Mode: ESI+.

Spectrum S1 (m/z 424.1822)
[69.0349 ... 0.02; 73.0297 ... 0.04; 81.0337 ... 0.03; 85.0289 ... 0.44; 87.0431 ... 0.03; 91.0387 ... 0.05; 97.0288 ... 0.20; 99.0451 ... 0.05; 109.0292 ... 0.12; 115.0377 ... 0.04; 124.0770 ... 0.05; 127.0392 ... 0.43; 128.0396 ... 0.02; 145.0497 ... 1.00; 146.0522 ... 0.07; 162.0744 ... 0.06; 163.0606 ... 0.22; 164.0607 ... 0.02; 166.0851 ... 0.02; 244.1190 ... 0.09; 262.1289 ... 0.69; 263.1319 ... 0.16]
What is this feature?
Likely formula C17H29NO11 ([M+H]+, ion C17H30NO11+). Likely class: Organooxygen compounds. Observed at 51 s.
Annotated peaks: 262.1289 C11H20NO6+; 244.1190 C11H18NO5+; 163.0606 C6H11O5+; 145.0497 C6H9O4+; 127.0392 C6H7O3+; 109.0292 C6H5O2+; 99.0451 C5H7O2+; 97.0288 C5H5O2+; 91.0387 C3H7O3+; 85.0289 C4H5O2+
Candidates for C17H29NO11 [M+H]+, with the chance of each: Neolinustatin, CCC(C)(C#N)OC1OC(COC2OC(CO)C(O)C(O)C2O)C(O)C(O)C1O (11%); none of these (89%)

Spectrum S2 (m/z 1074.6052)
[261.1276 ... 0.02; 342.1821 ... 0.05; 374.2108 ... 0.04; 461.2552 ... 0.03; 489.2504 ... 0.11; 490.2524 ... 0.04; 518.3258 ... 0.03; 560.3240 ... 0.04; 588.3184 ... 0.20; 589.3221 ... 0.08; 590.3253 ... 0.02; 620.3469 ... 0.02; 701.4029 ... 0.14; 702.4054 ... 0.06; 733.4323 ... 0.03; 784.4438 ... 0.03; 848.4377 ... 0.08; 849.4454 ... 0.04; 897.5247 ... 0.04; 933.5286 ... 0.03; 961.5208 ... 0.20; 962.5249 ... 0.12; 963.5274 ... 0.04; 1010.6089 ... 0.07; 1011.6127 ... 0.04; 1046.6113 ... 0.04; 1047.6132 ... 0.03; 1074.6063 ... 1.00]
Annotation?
Likely formula C56H83N9O10S ([M+H]+, ion C56H84N9O10S+). Observed at 392 s.
Annotated peaks: 1074.6063 precursor; 1046.6113 C55H84N9O9S+ (loss of CO); 962.5249 C54H72N7O7S+; 961.5208 C50H73N8O9S+
Candidates for C56H83N9O10S [M+H]+, with the chance of each: CCC(C)C1N=C(O)C(CC(C)C)N=C(O)C(CC[S+](C)[O-])N=C(O)C(C(C)CC)N=C(O)C(C(C)C)N=C(O)C(Cc2ccccc2)N=C(O)C(Cc2ccccc2)N=C(O)C2CCCN2C(=O)C2CCCN2C1=O (49%); Cyclolinopeptide C, CCC(C)C1NC(=O)C(CC[S+](C)[O-])NC(=O)C(C(C)CC)NC(=O)C(C(C)C)NC(=O)C(Cc2ccccc2)NC(=O)C(Cc2ccccc2)NC(=O)C2CCCN2C(=O)C2CCCN2C(=O)C(C(C)CC)NC1=O (18%); none of these (33%)

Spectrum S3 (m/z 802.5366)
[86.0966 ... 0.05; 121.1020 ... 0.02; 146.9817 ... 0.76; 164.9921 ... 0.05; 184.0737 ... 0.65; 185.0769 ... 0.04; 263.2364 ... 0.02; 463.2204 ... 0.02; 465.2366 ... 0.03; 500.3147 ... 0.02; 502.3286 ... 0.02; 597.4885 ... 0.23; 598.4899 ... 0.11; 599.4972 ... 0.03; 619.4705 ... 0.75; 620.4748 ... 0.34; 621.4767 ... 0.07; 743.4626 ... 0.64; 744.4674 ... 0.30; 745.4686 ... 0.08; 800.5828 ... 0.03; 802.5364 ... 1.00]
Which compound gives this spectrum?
The ion is C44H78NNaO8P+. Likely class: Glycerophospholipids. Observed at 619 s.
Annotated peaks: 802.5364 precursor; 743.4626 C41H69NaO8P+ (loss of C3H9N); 597.4885 C39H65O4+; 164.9921 C2H7NaO5P+; 146.9817 C2H5NaO4P+; 86.0966 C5H12N+

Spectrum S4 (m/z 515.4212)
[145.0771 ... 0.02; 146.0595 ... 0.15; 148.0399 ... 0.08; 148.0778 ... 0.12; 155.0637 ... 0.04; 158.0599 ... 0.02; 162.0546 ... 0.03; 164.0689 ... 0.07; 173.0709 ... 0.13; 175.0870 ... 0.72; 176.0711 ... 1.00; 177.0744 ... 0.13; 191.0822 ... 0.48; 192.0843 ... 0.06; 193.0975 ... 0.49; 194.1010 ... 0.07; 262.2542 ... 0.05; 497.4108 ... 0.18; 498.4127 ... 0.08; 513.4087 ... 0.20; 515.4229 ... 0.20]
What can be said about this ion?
Likely formula C32H54N2O3 ([M+H]+, ion C32H55N2O3+). Likely class: Indoles and derivatives. Observed at 599 s.
Annotated peaks: 515.4229 precursor; 497.4108 C32H53N2O2+ (loss of H2O); 262.2542 C18H32N+; 193.0975 C10H13N2O2+; 191.0822 C10H11N2O2+; 176.0711 C10H10NO2+; 175.0870 C10H11N2O+; 173.0709 C10H9N2O+; 148.0399 C8H6NO2+; 146.0595 C9H8NO+
Candidates for C32H54N2O3 [M+H]+, with the chance of each: CCCCCCCCCCCCCCCCCCCCCC(=O)NCCc1c[nH]c2ccc(O)c(O)c12 (in silico) (9%); CCCCCCCCCCCCCCCCCCCCCC(=O)NCCc1c[nH]c2cc(O)c(O)cc12 (in silico) (4%); CCCCCCCCCCCCCCCCCCCCCC(=O)NCCC1C(=O)Nc2ccc(O)cc21 (in silico) (3%); CCCCCCCCCCCCCCCCCCCCCC(=O)NCCc1c[nH]c2c(O)cc(O)cc12 (in silico) (3%); none of these (81%)

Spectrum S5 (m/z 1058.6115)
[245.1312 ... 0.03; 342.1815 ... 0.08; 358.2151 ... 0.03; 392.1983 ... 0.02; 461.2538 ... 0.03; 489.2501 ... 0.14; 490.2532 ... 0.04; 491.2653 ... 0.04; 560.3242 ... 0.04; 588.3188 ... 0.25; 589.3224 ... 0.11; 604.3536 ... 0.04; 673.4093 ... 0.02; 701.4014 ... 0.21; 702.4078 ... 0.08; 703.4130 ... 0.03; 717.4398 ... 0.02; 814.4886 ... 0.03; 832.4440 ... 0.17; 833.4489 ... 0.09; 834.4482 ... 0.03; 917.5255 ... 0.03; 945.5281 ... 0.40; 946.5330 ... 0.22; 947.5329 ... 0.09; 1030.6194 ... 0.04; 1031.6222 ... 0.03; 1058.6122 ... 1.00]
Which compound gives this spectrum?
Likely formula C56H83N9O9S ([M+H]+, ion C56H84N9O9S+). Observed at 442 s.
Annotated peaks: 1058.6122 precursor; 1030.6194 C55H84N9O8S+ (loss of CO); 946.5330 C50H74N8O8S+•; 945.5281 C50H73N8O8S+; 833.4489 C49H61N4O8+
Candidates for C56H83N9O9S [M+H]+, with the chance of each: Cyclolinopeptide B, CCC(C)C1NC(=O)C(C(C)C)NC(=O)C(Cc2ccccc2)NC(=O)C(Cc2ccccc2)NC(=O)C2CCCN2C(=O)C2CCCN2C(=O)C(C(C)CC)NC(=O)C(CC(C)C)NC(=O)C(CCSC)NC1=O (47%); CCC(C)C1NC(=O)C(CCSC)NC(=O)C(C(C)CC)NC(=O)C(C(C)C)NC(=O)C(Cc2ccccc2)NC(=O)C(Cc2ccccc2)NC(=O)C2CCCN2C(=O)C2CCCN2C(=O)C(C(C)CC)NC1=O (13%); none of these (40%)

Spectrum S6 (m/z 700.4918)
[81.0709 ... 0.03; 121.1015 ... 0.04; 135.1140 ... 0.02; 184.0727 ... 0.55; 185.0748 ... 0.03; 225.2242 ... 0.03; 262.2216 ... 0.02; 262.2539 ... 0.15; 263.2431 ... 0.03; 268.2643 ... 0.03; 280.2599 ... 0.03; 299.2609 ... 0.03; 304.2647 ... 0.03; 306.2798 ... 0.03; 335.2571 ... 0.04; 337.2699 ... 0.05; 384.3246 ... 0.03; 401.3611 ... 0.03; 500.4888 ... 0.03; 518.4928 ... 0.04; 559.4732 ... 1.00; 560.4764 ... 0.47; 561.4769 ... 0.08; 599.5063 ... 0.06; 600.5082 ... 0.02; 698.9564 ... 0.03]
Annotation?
The ion is C38H71NO8P+. Likely class: Glycerophospholipids. Observed at 617 s.
Annotated peaks: 559.4732 C36H63O4+; 262.2539 C18H32N+; 184.0727 C5H15NO4P+

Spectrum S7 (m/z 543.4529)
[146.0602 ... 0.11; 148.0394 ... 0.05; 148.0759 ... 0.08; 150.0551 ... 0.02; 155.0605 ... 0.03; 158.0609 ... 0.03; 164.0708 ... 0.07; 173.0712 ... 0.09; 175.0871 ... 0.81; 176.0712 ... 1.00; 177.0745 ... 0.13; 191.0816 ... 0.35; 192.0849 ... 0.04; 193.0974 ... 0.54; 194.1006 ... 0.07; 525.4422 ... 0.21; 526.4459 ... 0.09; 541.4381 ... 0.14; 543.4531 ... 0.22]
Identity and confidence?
Likely formula C34H58N2O3 ([M+H]+, ion C34H59N2O3+). Likely class: Indoles and derivatives. Observed at 632 s.
Annotated peaks: 543.4531 precursor; 525.4422 C34H57N2O2+ (loss of H2O); 193.0974 C10H13N2O2+; 191.0816 C10H11N2O2+; 176.0712 C10H10NO2+; 175.0871 C10H11N2O+; 173.0712 C10H9N2O+; 164.0708 C9H10NO2+; 148.0759 C9H10NO+; 148.0394 C8H6NO2+; 146.0602 C9H8NO+
Candidates for C34H58N2O3 [M+H]+, with the chance of each: n-lignoceroyl-4,5-dihydroxytryptamine, CCCCCCCCCCCCCCCCCCCCCCCC(=O)NCCc1c[nH]c2ccc(O)c(O)c12 (27%); CCCCCCCCCCCCCCCCCCCCCCCC(=O)NCCc1c[nH]c2cc(O)c(O)cc12 (in silico) (6%); CCCCCCCCCCCCCCCCCCCCCCCC(=O)NCCc1c[nH]c2c(O)cc(O)cc12 (in silico) (4%); N-[2-(4,5-dihydroxy-1H-indol-2-yl)ethyl]tetracosanamide, CCCCCCCCCCCCCCCCCCCCCCCC(=O)NCCc1cc2c(O)c(O)ccc2[nH]1 (4%); none of these (59%)

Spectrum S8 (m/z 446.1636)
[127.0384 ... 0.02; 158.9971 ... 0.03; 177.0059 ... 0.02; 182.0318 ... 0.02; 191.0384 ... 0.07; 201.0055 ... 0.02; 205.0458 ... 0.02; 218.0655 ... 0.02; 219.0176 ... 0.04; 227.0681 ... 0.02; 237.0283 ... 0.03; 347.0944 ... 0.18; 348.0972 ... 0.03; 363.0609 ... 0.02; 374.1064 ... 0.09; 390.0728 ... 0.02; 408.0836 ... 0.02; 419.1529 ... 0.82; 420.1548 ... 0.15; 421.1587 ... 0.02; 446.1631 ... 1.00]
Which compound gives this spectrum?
Likely formula C17H29NO11 ([M+Na]+, ion C17H29NNaO11+). Observed at 48 s.
Annotated peaks: 446.1631 precursor; 419.1529 C16H28NaO11+ (loss of HCN); 374.1064 C13H21NNaO10+ (loss of C4H8O); 347.0944 C12H20NaO10+ (loss of C5H9NO)
Candidates for C17H29NO11 [M+Na]+, with the chance of each: Neolinustatin, CCC(C)(C#N)OC1OC(COC2OC(CO)C(O)C(O)C2O)C(O)C(O)C1O (36%); CCC(C)(C#N)OC1OC(C(O)C2OC(CO)C(O)C(O)C2O)C(O)C(O)C1O (7%); none of these (57%)

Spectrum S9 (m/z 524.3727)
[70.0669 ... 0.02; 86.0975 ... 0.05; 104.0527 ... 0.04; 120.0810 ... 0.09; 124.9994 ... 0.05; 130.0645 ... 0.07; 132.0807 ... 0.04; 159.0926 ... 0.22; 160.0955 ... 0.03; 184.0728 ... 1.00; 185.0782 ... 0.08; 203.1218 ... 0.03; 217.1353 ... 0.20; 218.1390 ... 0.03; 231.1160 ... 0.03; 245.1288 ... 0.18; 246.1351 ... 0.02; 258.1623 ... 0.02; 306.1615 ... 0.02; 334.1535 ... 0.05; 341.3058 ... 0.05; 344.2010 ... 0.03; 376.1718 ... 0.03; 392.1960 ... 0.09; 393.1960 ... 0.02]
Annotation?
The ion is C26H55NO7P+. Likely class: Glycerophospholipids. Observed at 451 s.
Annotated peaks: 341.3058 C21H41O3+; 184.0728 C5H15NO4P+; 130.0645 C9H8N+; 124.9994 C2H6O4P+; 120.0810 C8H10N+; 86.0975 C5H12N+

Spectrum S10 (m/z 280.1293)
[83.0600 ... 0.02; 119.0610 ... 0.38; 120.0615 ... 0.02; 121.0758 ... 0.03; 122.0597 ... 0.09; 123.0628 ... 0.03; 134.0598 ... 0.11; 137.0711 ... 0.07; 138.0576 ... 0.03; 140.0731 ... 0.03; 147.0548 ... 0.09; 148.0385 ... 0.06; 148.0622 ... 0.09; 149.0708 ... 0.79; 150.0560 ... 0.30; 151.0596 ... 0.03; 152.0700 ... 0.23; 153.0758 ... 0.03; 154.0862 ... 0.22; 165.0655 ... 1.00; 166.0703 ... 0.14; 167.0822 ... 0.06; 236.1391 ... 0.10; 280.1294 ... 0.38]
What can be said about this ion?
The ion is C13H18N3O4+. Observed at 170 s.
Annotated peaks: 280.1294 precursor; 236.1391 C12H18N3O2+ (loss of CO2); 167.0822 C8H11N2O2+; 165.0655 C8H9N2O2+; 154.0862 C8H12NO2+; 152.0700 C8H10NO2+; 150.0560 C8H8NO2+; 149.0708 C8H9N2O+; 147.0548 C8H7N2O+; 137.0711 C7H9N2O+; 134.0598 C8H8NO+; 122.0597 C7H8NO+; 119.0610 C7H7N2+
Candidates for C13H17N3O4 [M+H]+, with the chance of each: Cc1ncc(CO)c(C=NN2CCCC2C(=O)O)c1O (in silico) (12%); none of these (88%)

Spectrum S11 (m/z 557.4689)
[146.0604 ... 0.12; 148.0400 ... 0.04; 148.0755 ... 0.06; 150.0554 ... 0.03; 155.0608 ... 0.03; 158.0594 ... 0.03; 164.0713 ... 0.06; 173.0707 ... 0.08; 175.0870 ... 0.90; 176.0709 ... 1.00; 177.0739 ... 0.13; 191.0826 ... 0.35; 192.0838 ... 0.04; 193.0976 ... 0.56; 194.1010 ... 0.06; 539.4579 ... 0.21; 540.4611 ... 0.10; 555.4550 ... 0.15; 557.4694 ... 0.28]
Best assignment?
Likely formula C35H60N2O3 ([M+H]+, ion C35H61N2O3+). Likely class: Indoles and derivatives. Observed at 648 s.
Annotated peaks: 557.4694 precursor; 539.4579 C35H59N2O2+ (loss of H2O); 193.0976 C10H13N2O2+; 191.0826 C10H11N2O2+; 176.0709 C10H10NO2+; 175.0870 C10H11N2O+; 173.0707 C10H9N2O+; 164.0713 C9H10NO2+; 148.0755 C9H10NO+; 148.0400 C8H6NO2+; 146.0604 C9H8NO+
Candidates for C35H60N2O3 [M+H]+, with the chance of each: n-pentacosanoyl-4,5-dihydroxytryptamine, CCCCCCCCCCCCCCCCCCCCCCCCC(=O)NCCc1c[nH]c2ccc(O)c(O)c12 (21%); CCCCCCCCCCCCCCCCCCCCCCCCC(=O)NCCc1c[nH]c2cc(O)c(O)cc12 (in silico) (4%); N-[2-(4,5-dihydroxy-1H-indol-2-yl)ethyl]pentacosanamide, CCCCCCCCCCCCCCCCCCCCCCCCC(=O)NCCc1cc2c(O)c(O)ccc2[nH]1 (3%); none of these (72%)

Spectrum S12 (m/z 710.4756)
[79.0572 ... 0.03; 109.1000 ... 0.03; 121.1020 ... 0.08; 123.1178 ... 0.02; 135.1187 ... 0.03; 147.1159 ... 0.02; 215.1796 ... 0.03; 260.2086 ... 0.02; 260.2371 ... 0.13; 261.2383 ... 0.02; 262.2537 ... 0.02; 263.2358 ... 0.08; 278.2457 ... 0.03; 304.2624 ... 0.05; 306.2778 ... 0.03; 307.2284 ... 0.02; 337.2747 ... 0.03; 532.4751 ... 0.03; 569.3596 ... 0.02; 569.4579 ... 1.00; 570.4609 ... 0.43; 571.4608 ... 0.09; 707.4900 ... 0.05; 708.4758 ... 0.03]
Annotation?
[M+H]+ of PE 34:5, C39H68NO8P (rule-based lipid annotation). Observed at 578 s.
Annotated peaks: 569.4579 C37H61O4+; 260.2371 C18H30N+; 121.1020 C9H13+

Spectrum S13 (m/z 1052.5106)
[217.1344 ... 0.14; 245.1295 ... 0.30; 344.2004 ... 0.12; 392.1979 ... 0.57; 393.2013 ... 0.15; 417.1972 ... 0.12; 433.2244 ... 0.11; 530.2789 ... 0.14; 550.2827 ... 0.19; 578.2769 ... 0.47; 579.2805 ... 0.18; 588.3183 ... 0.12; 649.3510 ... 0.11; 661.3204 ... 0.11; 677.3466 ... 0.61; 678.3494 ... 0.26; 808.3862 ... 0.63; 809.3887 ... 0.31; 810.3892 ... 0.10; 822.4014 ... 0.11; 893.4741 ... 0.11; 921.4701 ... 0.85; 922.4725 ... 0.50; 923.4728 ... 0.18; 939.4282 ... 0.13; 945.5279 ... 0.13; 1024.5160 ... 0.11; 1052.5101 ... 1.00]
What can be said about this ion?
Likely formula C55H73N9O8S2 ([M+H]+, ion C55H74N9O8S2+). Likely class: Carboxylic acids and derivatives. Observed at 448 s.
Annotated peaks: 1052.5101 precursor; 1024.5160 C54H74N9O7S2+ (loss of CO); 217.1344 C13H17N2O+
Candidates for C55H73N9O8S2 [M+H]+, with the chance of each: CCC(C)C1NC(=O)C(CCSC)NC(=O)C(C(C)C)NC(=O)C(Cc2c[nH]c3ccccc23)NC(=O)C(Cc2ccccc2)NC(=O)C(Cc2ccccc2)NC(=O)C2CCCN2C(=O)C(CCSC)NC1=O (in silico) (16%); CSCCC1N=C(O)C(CC(C)C)N=C(O)C(CCSC)N=C(O)C(C(C)C)N=C(O)C(Cc2c[nH]c3ccccc23)N=C(O)C(Cc2ccccc2)N=C(O)C(Cc2ccccc2)N=C(O)C2CCCN2C1=O (4%); none of these (80%)

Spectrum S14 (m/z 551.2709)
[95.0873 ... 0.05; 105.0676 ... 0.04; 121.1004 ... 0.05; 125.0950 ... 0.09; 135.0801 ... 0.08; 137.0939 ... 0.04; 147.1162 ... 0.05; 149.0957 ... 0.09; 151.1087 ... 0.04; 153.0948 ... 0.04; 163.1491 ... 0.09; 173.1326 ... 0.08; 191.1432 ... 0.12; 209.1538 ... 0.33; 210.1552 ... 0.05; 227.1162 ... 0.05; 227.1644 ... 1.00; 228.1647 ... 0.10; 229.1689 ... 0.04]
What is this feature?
The ion is C25H43O13+. Observed at 211 s.
Annotated peaks: 227.1644 C13H23O3+; 209.1538 C13H21O2+; 191.1432 C13H19O+; 173.1326 C13H17+; 163.1491 C12H19+; 149.0957 C10H13O+; 147.1162 C11H15+; 135.0801 C9H11O+; 121.1004 C9H13+

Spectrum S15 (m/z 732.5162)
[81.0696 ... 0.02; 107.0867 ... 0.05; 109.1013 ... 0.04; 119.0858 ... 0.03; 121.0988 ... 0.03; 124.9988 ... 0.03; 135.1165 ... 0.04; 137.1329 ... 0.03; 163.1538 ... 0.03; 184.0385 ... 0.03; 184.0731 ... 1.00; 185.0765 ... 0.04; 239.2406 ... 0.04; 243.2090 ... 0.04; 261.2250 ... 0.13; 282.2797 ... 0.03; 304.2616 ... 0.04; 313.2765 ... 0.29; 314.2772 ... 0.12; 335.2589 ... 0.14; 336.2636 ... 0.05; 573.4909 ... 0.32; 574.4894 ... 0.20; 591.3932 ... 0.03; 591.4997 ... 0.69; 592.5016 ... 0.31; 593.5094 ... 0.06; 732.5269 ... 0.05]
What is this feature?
The ion is C39H75NO9P+. Likely class: Glycerophospholipids. Observed at 563 s.
Annotated peaks: 732.5269 precursor; 591.4997 C37H67O5+; 335.2589 C21H35O3+; 313.2765 C22H35N+•; 184.0731 C5H15NO4P+

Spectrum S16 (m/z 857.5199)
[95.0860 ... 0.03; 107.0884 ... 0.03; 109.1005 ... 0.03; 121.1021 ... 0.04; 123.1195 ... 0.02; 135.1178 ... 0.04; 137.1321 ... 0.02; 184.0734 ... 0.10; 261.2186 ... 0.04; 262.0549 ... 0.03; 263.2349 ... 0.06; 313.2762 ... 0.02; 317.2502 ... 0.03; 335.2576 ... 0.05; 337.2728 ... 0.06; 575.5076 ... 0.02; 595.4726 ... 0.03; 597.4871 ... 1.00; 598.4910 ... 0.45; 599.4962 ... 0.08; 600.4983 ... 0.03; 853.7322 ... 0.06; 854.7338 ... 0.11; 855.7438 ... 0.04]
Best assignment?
Likely formula C45H77O13P ([M+H]+, ion C45H78O13P+). Likely class: Glycerophospholipids. Observed at 629 s.
Annotated peaks: 335.2576 C21H35O3+; 184.0734 C9H12O4+•

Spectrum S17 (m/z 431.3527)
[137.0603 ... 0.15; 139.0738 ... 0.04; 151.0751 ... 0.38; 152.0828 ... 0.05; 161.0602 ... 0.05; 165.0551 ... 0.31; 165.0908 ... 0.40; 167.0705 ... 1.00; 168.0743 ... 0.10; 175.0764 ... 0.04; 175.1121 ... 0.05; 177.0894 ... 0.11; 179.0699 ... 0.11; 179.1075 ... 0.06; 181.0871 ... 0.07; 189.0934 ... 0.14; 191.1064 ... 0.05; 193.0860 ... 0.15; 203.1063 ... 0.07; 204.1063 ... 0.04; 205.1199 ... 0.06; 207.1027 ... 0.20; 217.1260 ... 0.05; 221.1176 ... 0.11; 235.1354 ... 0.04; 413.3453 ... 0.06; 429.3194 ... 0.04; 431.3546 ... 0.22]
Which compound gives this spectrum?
Best ion formula, uncertain: C28H47O3+. Observed at 642 s.
Annotated peaks: 431.3546 precursor; 221.1176 C13H17O3+; 207.1027 C12H15O3+; 203.1063 C13H15O2+; 193.0860 C11H13O3+; 191.1064 C12H15O2+; 181.0871 C10H13O3+; 179.1075 C11H15O2+; 179.0699 C10H11O3+; 175.1121 C12H15O+; 167.0705 C9H11O3+; 165.0908 C10H13O2+; 165.0551 C9H9O3+; 161.0602 C10H9O2+; 151.0751 C9H11O2+; 137.0603 C8H9O2+

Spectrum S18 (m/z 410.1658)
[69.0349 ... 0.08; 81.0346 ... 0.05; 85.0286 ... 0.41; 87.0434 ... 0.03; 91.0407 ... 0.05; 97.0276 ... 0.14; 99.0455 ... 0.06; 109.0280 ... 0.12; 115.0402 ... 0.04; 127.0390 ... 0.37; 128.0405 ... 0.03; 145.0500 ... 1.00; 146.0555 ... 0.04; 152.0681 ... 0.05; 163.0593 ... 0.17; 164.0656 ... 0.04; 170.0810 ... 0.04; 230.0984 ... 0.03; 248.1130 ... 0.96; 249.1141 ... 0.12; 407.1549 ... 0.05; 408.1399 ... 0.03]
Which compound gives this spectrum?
The ion is C16H28NO11+. Likely class: Organooxygen compounds. Observed at 27 s.
Annotated peaks: 248.1130 C10H18NO6+; 145.0500 C6H9O4+; 127.0390 C6H7O3+; 109.0280 C6H5O2+; 97.0276 C5H5O2+; 85.0286 C4H5O2+
Candidates for C16H27NO11 [M+H]+, with the chance of each: Linustatin, CC(C)(C#N)OC1OC(COC2OC(CO)C(O)C(O)C2O)C(O)C(O)C1O (27%); none of these (73%)

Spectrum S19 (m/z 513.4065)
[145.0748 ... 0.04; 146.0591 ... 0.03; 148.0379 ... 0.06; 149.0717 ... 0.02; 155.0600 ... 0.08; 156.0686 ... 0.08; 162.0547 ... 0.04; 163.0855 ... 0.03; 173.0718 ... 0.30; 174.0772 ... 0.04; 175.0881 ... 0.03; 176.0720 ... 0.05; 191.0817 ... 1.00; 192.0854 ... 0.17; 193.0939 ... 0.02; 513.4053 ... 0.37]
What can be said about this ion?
Unknown. Observed at 615 s.

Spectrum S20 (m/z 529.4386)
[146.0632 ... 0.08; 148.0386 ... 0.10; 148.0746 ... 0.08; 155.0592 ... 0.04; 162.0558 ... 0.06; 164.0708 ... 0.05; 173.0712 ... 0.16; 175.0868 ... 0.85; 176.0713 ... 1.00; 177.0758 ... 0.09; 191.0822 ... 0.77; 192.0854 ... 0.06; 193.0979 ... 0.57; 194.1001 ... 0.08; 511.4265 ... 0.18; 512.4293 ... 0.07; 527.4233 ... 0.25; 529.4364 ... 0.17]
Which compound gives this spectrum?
Likely formula C33H56N2O3 ([M+H]+, ion C33H57N2O3+). Observed at 615 s.
Annotated peaks: 529.4364 precursor; 511.4265 C33H55N2O2+ (loss of H2O); 193.0979 C10H13N2O2+; 191.0822 C10H11N2O2+; 176.0713 C10H10NO2+; 175.0868 C10H11N2O+; 173.0712 C10H9N2O+; 164.0708 C9H10NO2+; 162.0558 C9H8NO2+; 148.0386 C8H6NO2+

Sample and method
Source given for the study: food metagenome
MS platform: maXis
Preparation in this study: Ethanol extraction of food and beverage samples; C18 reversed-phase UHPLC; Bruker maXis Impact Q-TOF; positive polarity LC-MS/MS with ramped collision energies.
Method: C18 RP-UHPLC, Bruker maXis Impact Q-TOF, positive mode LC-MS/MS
Extract: ethanol
Material: food and beverage
Project: Global Foodomics dataset 3500
Tags: food
